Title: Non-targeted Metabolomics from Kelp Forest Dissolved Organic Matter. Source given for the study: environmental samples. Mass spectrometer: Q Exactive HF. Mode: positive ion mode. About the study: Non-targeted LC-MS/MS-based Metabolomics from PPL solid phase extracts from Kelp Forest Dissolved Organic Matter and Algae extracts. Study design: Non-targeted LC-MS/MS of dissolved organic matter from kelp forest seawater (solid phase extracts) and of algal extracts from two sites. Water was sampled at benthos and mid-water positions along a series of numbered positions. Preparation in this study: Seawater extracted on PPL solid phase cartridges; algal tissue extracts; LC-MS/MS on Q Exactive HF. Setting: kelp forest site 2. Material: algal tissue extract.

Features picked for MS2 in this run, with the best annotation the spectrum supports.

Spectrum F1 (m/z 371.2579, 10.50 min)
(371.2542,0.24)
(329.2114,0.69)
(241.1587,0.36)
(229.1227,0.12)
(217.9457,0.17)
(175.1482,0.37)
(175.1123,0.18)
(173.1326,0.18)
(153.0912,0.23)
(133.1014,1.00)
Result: Composition C24H35O3+; not identified further.
Fragment ions: 133.1014 = C10H13+; 153.0912 = C9H13O2+; 173.1326 = C13H17+ (C11H18O3 lost); 175.1123 = C12H15O+ (C12H20O2 lost); 175.1482 = C13H19+ (C11H16O3 lost); 229.1227 = C15H17O2+ (C9H18O lost); 241.1587 = C17H21O+ (C7H14O2 lost); 329.2114 = C21H29O3+ (C3H6 lost)

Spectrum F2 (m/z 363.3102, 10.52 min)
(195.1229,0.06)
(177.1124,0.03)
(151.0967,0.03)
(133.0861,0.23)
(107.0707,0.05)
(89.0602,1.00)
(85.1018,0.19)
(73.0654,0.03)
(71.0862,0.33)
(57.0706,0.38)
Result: [M+H]+ of 3,6,9,12-Tetraoxatetracosan-1-ol (C20H42O5); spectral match. C(COCCOCCO)OCCOCCCCCCCCCCCC Branching and double-bond position are not determined by this spectrum.
Fragment ions: 57.0706 = C4H9+; 71.0862 = C5H11+; 73.0654 = C4H9O+; 85.1018 = C6H13+; 107.0707 = C4H11O3+; 151.0967 = C6H15O4+; 195.1229 = C8H19O5+ (C12H24 lost)

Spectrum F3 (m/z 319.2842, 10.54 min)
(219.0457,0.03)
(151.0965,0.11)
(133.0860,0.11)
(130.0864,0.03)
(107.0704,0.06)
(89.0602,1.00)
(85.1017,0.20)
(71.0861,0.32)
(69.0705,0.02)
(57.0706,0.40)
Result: Level 2: Triethylene Glycol Monododecyl Ether | C18H38O4 | [M+H]+ | CCCCCCCCCCCCOCCOCCOCCO Chain, branch and double-bond positions are not determined.
Fragment ions: 57.0706 = C4H9+; 71.0861 = C5H11+; 85.1017 = C6H13+; 107.0704 = C4H11O3+; 151.0965 = C6H15O4+ (C12H24 lost)

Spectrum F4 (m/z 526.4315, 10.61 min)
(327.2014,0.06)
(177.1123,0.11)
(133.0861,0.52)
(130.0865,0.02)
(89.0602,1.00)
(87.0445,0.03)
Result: Likely formula C27H56O8 ([M+NH4]+, ion C27H60NO8+). Likely class: Organooxygen compounds.
Ranked candidates for C27H56O8 [M+NH4]+: CCCCCCCCCCCCCOCCOCCOCCOCCOCCOCCOCCO: 0.19; CCCCCCCCCCCC(C)OCCOCCOCCOCCOCCOCCOCCO (in silico): 0.10; other: 0.71
Fragment ions: 327.2014 = C14H31O8+ (C13H29N lost)

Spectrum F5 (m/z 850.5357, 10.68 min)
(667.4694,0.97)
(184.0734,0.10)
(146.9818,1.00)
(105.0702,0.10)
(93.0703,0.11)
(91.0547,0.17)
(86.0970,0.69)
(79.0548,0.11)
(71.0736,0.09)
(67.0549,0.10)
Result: Likely formula C48H78NO8P ([M+Na]+, ion C48H78NNaO8P+). Likely class: Glycerophospholipids.
Fragment ions: 67.0549 = C5H7+; 79.0548 = C6H7+; 86.0970 = C5H12N+; 91.0547 = C7H7+; 93.0703 = C7H9+; 105.0702 = C8H9+; 146.9818 = C2H5NaO4P+; 667.4694 = C36H69NaO7P+ (C12H9NO lost)

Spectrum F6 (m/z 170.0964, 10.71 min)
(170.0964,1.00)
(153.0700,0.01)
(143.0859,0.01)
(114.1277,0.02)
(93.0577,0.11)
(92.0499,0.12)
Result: Composition C12H12N+; not identified further. Likely class: Benzene and substituted derivatives. Possibly formed in the source.
Fragment ions: 92.0499 = C6H6N+ (C6H6 lost); 93.0577 = C6H7N+•; 143.0859 = C11H11+ (HCN lost); 153.0700 = C12H9+ (NH3 lost); 170.0964 = C12H12N+ (precursor)

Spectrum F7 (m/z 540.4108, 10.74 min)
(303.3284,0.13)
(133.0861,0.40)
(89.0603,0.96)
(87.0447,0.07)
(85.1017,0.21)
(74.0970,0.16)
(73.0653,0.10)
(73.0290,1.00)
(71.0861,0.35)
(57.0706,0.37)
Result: Likely formula C27H54O9 ([M+NH4]+, ion C27H58NO9+). Likely class: Carboxylic acids and derivatives.
Ranked candidates for C27H54O9 [M+NH4]+: CCCCCCCCCCCCOCCOCCOCCOCCOCCOCCOCCOC=O (in silico): 0.18; other: 0.82
Fragment ions: 57.0706 = C4H9+; 71.0861 = C5H11+; 73.0290 = C3H5O2+; 73.0653 = C4H9O+; 85.1017 = C6H13+; 87.0447 = C4H7O2+; 89.0603 = C4H9O2+; 133.0861 = C6H13O3+

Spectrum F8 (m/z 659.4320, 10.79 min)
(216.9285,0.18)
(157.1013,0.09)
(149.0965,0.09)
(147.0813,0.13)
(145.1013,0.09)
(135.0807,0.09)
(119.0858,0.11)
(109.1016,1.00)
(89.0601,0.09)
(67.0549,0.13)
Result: C42H58O6, seen as [M+H]+. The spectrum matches Fucoxanthin, CC(=O)OC1CC(C)(C)C(=C=CC(C)=CC=CC(C)=CC=CC=C(C)C=CC=C(C)C(=O)CC23OC2(C)CC(O)CC3(C)C)C(C)(O)C1 (MSI level 2). Compound class: Prenol lipids.
Fragment ions: 67.0549 = C5H7+; 109.1016 = C8H13+; 119.0858 = C9H11+; 135.0807 = C9H11O+; 145.1013 = C11H13+; 147.0813 = C10H11O+; 149.0965 = C10H13O+; 157.1013 = C12H13+

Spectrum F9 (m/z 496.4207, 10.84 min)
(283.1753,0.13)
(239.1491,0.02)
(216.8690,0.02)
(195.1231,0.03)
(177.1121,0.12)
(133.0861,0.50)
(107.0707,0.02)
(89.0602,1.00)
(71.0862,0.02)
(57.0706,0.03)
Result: Likely formula C26H54O7 ([M+NH4]+, ion C26H58NO7+). Likely class: Organooxygen compounds.
Ranked candidates for C26H54O7 [M+NH4]+: 3,6,9,12,15,18-Hexaoxadotriacontan-1-ol, CCCCCCCCCCCCCCOCCOCCOCCOCCOCCOCCO: 0.30; CCCCCCCCCCCCC(C)OCCOCCOCCOCCOCCOCCO (in silico): 0.07; other: 0.63
Fragment ions: 283.1753 = C12H27O7+

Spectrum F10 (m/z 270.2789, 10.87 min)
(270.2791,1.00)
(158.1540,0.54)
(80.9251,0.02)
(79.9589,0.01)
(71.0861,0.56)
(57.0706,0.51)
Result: Likely formula C17H35NO ([M+H]+, ion C17H36NO+).
Ranked candidates for C17H35NO [M+H]+: N,N-bis(2-ethylhexyl)formamide, CCCCC(CC)CN(C=O)CC(CC)CCCC: 0.28; N,N-dioctylformamide, CCCCCCCCN(C=O)CCCCCCCC: 0.06; N-octylnonanamide, CCCCCCCCNC(=O)CCCCCCCC: 0.04; other: 0.62
Fragment ions: 57.0706 = C4H9+; 71.0861 = C5H11+ (C12H25NO lost); 158.1540 = C9H20NO+ (C8H16 lost); 270.2791 = C17H36NO+ (precursor)

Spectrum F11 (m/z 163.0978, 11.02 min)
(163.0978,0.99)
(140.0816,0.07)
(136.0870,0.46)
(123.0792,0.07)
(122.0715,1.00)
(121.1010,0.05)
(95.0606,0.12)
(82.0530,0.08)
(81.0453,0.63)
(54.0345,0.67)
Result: Composition C8H11N4+; not identified further.
Fragment ions: 54.0345 = C3H4N+ (C5H7N3 lost); 81.0453 = C4H5N2+ (C4H6N2 lost); 95.0606 = C5H7N2+ (C3H4N2 lost); 122.0715 = C6H8N3+ (C2H3N lost); 136.0870 = C7H10N3+ (HCN lost); 163.0978 = C8H11N4+ (precursor)

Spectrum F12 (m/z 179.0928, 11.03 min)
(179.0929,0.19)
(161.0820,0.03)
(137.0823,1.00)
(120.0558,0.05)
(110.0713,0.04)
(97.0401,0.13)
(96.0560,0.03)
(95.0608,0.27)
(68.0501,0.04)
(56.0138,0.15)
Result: Composition C8H11N4O+; not identified further.
Fragment ions: 56.0138 = C2H2NO+ (C6H9N3 lost); 68.0501 = C4H6N+ (C4H5N3O lost); 95.0608 = C5H7N2+ (C3H4N2O lost); 97.0401 = C4H5N2O+ (C4H6N2 lost); 110.0713 = C5H8N3+ (C3H3NO lost); 120.0558 = C6H6N3+ (C2H5NO lost); 137.0823 = C6H9N4+ (C2H2O lost); 179.0929 = C8H11N4O+ (precursor)

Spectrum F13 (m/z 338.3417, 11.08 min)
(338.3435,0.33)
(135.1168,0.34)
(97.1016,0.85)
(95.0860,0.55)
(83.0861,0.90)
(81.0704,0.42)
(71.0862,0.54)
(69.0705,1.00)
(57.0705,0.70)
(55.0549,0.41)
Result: C22H43NO, seen as [M+H]+: FA 22:1 amide. Class: fatty acid amide.
Fragment ions: 55.0549 = C4H7+; 57.0705 = C4H9+; 69.0705 = C5H9+; 71.0862 = C5H11+; 81.0704 = C6H9+; 83.0861 = C6H11+; 95.0860 = C7H11+; 97.1016 = C7H13+; 135.1168 = C10H15+; 338.3435 = C22H44NO+ (precursor)

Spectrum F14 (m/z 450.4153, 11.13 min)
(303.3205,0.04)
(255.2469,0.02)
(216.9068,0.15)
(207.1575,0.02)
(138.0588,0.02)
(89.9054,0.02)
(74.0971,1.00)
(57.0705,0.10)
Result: Unassigned.

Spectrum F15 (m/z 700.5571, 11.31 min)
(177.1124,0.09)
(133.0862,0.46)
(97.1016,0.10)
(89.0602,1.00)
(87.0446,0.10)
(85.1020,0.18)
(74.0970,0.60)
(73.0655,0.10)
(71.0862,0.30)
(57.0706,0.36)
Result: Composition C36H78NO11+; not identified further. Likely class: Organooxygen compounds.
Fragment ions: 57.0706 = C4H9+; 71.0862 = C5H11+; 73.0655 = C4H9O+; 85.1020 = C6H13+; 87.0446 = C4H7O2+; 89.0602 = C4H9O2+; 97.1016 = C7H13+; 133.0862 = C6H13O3+; 177.1124 = C8H17O4+

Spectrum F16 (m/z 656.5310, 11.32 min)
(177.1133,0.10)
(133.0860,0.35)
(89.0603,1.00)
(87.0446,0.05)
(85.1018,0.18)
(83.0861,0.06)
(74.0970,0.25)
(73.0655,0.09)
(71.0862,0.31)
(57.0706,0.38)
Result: Composition C34H74NO10+; not identified further. Likely class: Organooxygen compounds.
Fragment ions: 57.0706 = C4H9+; 71.0862 = C5H11+; 73.0655 = C4H9O+; 83.0861 = C6H11+; 85.1018 = C6H13+; 87.0446 = C4H7O2+

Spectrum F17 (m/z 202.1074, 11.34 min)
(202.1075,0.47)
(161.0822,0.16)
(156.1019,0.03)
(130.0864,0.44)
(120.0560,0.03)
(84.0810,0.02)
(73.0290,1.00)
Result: Composition C9H16NO4+; not identified further. Likely class: Carboxylic acids and derivatives.
Fragment ions: 73.0290 = C3H5O2+ (C6H11NO2 lost); 130.0864 = C6H12NO2+ (C3H4O2 lost); 161.0822 = C7H13O4+ (C2H3N lost); 202.1075 = C9H16NO4+ (precursor)

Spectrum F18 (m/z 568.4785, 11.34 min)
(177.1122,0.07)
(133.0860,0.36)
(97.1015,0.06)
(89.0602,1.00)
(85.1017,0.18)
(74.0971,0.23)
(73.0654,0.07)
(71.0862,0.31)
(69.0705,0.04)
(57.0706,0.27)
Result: Composition C30H66NO8+; not identified further. Likely class: Organooxygen compounds.
Fragment ions: 57.0706 = C4H9+; 69.0705 = C5H9+; 71.0862 = C5H11+; 73.0654 = C4H9O+; 85.1017 = C6H13+; 97.1015 = C7H13+

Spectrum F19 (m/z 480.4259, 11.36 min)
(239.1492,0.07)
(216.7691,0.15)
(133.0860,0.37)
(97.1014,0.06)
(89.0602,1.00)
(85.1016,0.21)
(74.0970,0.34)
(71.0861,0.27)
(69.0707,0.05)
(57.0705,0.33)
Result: Composition C26H58NO6+; not identified further. Likely class: Organooxygen compounds.
Fragment ions: 57.0705 = C4H9+; 69.0707 = C5H9+; 71.0861 = C5H11+; 85.1016 = C6H13+; 97.1014 = C7H13+; 239.1492 = C10H23O6+

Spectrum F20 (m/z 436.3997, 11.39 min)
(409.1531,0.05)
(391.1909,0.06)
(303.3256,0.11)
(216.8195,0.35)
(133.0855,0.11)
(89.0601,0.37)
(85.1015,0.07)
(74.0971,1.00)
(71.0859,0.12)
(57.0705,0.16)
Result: Composition C24H54NO5+; not identified further. Likely class: Organooxygen compounds.
Fragment ions: 57.0705 = C4H9+; 71.0859 = C5H11+; 85.1015 = C6H13+

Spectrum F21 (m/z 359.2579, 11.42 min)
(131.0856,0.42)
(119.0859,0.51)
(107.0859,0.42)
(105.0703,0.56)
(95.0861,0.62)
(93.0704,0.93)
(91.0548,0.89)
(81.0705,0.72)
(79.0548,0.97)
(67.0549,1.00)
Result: Composition C23H35O3+; not identified further.
Fragment ions: 67.0549 = C5H7+; 79.0548 = C6H7+; 81.0705 = C6H9+; 91.0548 = C7H7+; 93.0704 = C7H9+; 95.0861 = C7H11+; 105.0703 = C8H9+; 107.0859 = C8H11+; 119.0859 = C9H11+; 131.0856 = C10H11+

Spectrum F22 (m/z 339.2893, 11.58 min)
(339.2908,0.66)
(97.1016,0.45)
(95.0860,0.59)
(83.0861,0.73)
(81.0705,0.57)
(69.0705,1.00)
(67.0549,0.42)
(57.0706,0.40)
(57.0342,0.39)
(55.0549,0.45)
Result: Composition C21H39O3+; not identified further. Likely class: Glycerolipids.
Fragment ions: 55.0549 = C4H7+; 57.0342 = C3H5O+; 57.0706 = C4H9+; 67.0549 = C5H7+; 69.0705 = C5H9+; 81.0705 = C6H9+; 83.0861 = C6H11+; 95.0860 = C7H11+; 97.1016 = C7H13+; 339.2908 = C21H39O3+ (precursor)

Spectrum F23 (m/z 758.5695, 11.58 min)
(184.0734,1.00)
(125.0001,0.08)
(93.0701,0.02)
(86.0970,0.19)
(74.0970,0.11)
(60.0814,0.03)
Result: Level 3: PC 34:2 | C42H80NO8P | [M+H]+.
Fragment ions: 74.0970 = C4H12N+; 86.0970 = C5H12N+; 125.0001 = C2H6O4P+; 184.0734 = C5H15NO4P+

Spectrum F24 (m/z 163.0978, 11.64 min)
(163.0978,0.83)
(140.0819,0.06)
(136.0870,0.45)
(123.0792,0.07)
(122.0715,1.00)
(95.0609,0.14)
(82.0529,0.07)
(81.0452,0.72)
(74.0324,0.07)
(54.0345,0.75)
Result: Composition C8H11N4+; not identified further.
Fragment ions: 54.0345 = C3H4N+ (C5H7N3 lost); 81.0452 = C4H5N2+ (C4H6N2 lost); 95.0609 = C5H7N2+ (C3H4N2 lost); 122.0715 = C6H8N3+ (C2H3N lost); 136.0870 = C7H10N3+ (HCN lost); 163.0978 = C8H11N4+ (precursor)

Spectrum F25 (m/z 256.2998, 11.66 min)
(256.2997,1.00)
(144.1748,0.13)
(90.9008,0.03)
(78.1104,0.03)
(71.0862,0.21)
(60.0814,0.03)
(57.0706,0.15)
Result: Composition C17H38N+; not identified further. Likely class: Organonitrogen compounds.
Fragment ions: 57.0706 = C4H9+ (C13H29N lost); 60.0814 = C3H10N+ (C14H28 lost); 71.0862 = C5H11+ (C12H27N lost); 144.1748 = C9H22N+ (C8H16 lost); 256.2997 = C17H38N+ (precursor)

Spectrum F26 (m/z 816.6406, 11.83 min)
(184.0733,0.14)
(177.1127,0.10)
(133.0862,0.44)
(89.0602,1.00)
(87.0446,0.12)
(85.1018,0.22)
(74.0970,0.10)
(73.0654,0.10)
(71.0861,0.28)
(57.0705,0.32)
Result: Likely formula C42H86O13 ([M+NH4]+, ion C42H90NO13+). Likely class: Organooxygen compounds.
Ranked candidates for C42H86O13 [M+NH4]+: CCCCCCCCCCCCCCCCCCOCCOCCOCCOCCOCCOCCOCCOCCOCCOCCOCCOCCO: 0.49; other: 0.51
Fragment ions: 57.0705 = C4H9+; 71.0861 = C5H11+; 73.0654 = C4H9O+; 85.1018 = C6H13+; 87.0446 = C4H7O2+; 89.0602 = C4H9O2+; 133.0862 = C6H13O3+; 177.1127 = C8H17O4+; 184.0733 = C9H12O4+•

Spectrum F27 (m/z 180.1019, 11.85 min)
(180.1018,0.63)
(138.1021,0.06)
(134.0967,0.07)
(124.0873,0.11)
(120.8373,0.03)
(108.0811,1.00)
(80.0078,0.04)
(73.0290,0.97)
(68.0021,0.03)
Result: Composition C10H14NO2+; not identified further.
Fragment ions: 73.0290 = C3H5O2+ (C7H9N lost); 108.0811 = C7H10N+ (C3H4O2 lost); 134.0967 = C9H12N+ (CH2O2 lost); 180.1018 = C10H14NO2+ (precursor)

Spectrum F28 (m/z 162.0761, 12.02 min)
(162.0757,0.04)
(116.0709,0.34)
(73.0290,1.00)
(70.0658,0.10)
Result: Composition C6H12NO4+; not identified further.
Fragment ions: 70.0658 = C4H8N+ (C2H4O4 lost); 73.0290 = C3H5O2+ (C3H7NO2 lost); 116.0709 = C5H10NO2+ (CH2O2 lost); 162.0757 = C6H12NO4+ (precursor)

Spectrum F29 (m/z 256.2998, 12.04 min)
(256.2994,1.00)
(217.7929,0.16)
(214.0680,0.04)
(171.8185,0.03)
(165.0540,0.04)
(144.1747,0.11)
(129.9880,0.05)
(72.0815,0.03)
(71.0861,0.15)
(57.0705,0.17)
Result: Composition C17H38N+; not identified further.
Fragment ions: 57.0705 = C4H9+ (C13H29N lost); 71.0861 = C5H11+ (C12H27N lost); 72.0815 = C4H10N+ (C13H28 lost); 144.1747 = C9H22N+ (C8H16 lost); 256.2994 = C17H38N+ (precursor)

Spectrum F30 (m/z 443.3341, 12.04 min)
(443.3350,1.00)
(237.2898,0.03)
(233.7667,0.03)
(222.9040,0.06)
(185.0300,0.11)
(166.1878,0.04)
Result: No annotation.

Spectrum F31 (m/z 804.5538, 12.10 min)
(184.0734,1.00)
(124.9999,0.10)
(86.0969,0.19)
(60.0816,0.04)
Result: Fragments are those of a phosphatidylcholine. Mass fits PC 38:7, C46H78NO8P, as [M+H]+.
Fragment ions: 60.0816 = C3H10N+; 86.0969 = C5H12N+; 124.9999 = C2H6O4P+; 184.0734 = C5H15NO4P+

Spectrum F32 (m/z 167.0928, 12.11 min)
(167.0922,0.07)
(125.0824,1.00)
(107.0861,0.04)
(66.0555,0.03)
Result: Likely formula C7H10N4O ([M+H]+, ion C7H11N4O+).
Ranked candidates for C7H10N4O [M+H]+: CC(=O)Nc1ncc(C)c(N)n1 (in silico): 0.11; CC(=O)Nc1nnc(C)c(C)n1 (in silico): 0.07; other: 0.82
Fragment ions: 125.0824 = C5H9N4+ (C2H2O lost); 167.0922 = C7H11N4O+ (precursor)

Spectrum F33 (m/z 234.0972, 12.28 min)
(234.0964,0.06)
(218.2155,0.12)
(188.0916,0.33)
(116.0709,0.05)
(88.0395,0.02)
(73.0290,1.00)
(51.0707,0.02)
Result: Composition C9H16NO6+; not identified further. Likely class: Carboxylic acids and derivatives.
Ranked candidates for C9H15NO6 [M+H]+: 2-[bis(2-formyloxyethyl)amino]ethyl formate, O=COCCN(CCOC=O)CCOC=O: 0.42; 3-[bis(2-formyloxyethyl)amino]propanoic acid, O=COCCN(CCOC=O)CCC(=O)O: 0.05; 3-[bis(2-carboxyethyl)amino]propanoic acid, O=C(O)CCN(CCC(=O)O)CCC(=O)O: 0.04; other: 0.49
Fragment ions: 73.0290 = C3H5O2+ (C6H11NO4 lost); 116.0709 = C5H10NO2+ (C4H6O4 lost); 188.0916 = C8H14NO4+ (CH2O2 lost); 234.0964 = C9H16NO6+ (precursor)

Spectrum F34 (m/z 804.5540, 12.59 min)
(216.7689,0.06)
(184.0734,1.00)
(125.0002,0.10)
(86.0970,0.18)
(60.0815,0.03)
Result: Fragments are those of a phosphatidylcholine. Mass fits PC 38:7, C46H78NO8P, as [M+H]+.
Fragment ions: 86.0970 = C5H12N+; 125.0002 = C2H6O4P+; 184.0734 = C5H15NO4P+

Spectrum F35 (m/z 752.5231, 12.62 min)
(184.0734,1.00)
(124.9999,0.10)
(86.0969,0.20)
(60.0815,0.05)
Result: Fragments are those of a phosphatidylcholine. Mass fits PC 34:5, C42H74NO8P, as [M+H]+.
Fragment ions: 60.0815 = C3H10N+; 86.0969 = C5H12N+; 124.9999 = C2H6O4P+; 184.0734 = C5H15NO4P+

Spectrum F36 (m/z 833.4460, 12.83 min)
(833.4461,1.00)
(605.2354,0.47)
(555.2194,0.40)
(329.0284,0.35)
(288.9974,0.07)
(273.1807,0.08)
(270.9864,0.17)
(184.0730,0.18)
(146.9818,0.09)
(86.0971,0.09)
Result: Unassigned.

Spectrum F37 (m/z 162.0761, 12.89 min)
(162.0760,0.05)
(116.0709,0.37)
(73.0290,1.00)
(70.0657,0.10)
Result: Composition C6H12NO4+; not identified further.
Fragment ions: 70.0657 = C4H8N+ (C2H4O4 lost); 73.0290 = C3H5O2+ (C3H7NO2 lost); 116.0709 = C5H10NO2+ (CH2O2 lost); 162.0760 = C6H12NO4+ (precursor)

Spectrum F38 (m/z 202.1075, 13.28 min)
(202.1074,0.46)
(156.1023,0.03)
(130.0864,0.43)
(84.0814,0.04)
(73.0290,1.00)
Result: Composition C9H16NO4+; not identified further. Likely class: Carboxylic acids and derivatives.
Fragment ions: 73.0290 = C3H5O2+ (C6H11NO2 lost); 130.0864 = C6H12NO2+ (C3H4O2 lost); 202.1074 = C9H16NO4+ (precursor)
